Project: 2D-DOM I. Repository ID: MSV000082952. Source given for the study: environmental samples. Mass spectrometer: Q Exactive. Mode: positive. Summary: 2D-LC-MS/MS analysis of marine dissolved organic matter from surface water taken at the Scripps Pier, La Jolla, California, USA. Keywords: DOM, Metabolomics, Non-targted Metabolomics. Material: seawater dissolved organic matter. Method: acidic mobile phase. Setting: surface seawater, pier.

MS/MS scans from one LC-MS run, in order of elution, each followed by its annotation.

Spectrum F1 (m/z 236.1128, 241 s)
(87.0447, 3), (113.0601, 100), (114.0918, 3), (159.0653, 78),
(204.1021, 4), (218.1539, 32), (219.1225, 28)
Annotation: Composition C9H18NO6+; not identified further. Estimated probability 0.96.

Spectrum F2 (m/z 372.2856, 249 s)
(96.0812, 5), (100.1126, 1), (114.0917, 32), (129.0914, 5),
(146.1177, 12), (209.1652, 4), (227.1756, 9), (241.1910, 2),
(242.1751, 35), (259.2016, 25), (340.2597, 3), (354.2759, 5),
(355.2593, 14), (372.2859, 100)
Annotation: C19H38N3O4+; most likely C19H37N3O4 as [M+H]+. No structure assigned. Estimated probability 0.97.
Structure candidates for C19H37N3O4 [M+H]+, most likely first: 21% COC(=O)CCCCCNC(=O)CCCCCNC(=O)CCCCCN (in silico); 79% none of these

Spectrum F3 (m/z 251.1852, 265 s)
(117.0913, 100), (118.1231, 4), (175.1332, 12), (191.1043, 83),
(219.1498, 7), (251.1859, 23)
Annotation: C12H27O5+; most likely C12H26O5 as [M+H]+. No structure assigned. Estimated probability 0.97.
Structure candidates for C12H26O5 [M+H]+, most likely first: 18% Tetrapropylene glycol, CC(O)COC(C)COC(C)COC(C)CO; 10% 3-[3-[3-(3-hydroxypropoxy)propoxy]propoxy]propan-1-ol, OCCCOCCCOCCCOCCCO; 5% CC(O)COCC(C)OC(C)COCC(C)O; 5% CC(O)COC(C)COCC(C)OCC(C)O; 62% none of these

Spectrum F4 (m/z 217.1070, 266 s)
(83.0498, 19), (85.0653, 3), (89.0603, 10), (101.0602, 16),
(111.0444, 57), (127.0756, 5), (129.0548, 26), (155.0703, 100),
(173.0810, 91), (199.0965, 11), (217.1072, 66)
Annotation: Composition C10H17O5+; not identified further. Estimated probability 0.99.

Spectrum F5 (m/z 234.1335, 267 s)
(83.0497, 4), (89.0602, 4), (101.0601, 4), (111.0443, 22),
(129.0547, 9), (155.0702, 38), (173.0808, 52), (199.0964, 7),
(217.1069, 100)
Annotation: Composition C10H20NO5+; not identified further. Estimated probability 1.00.
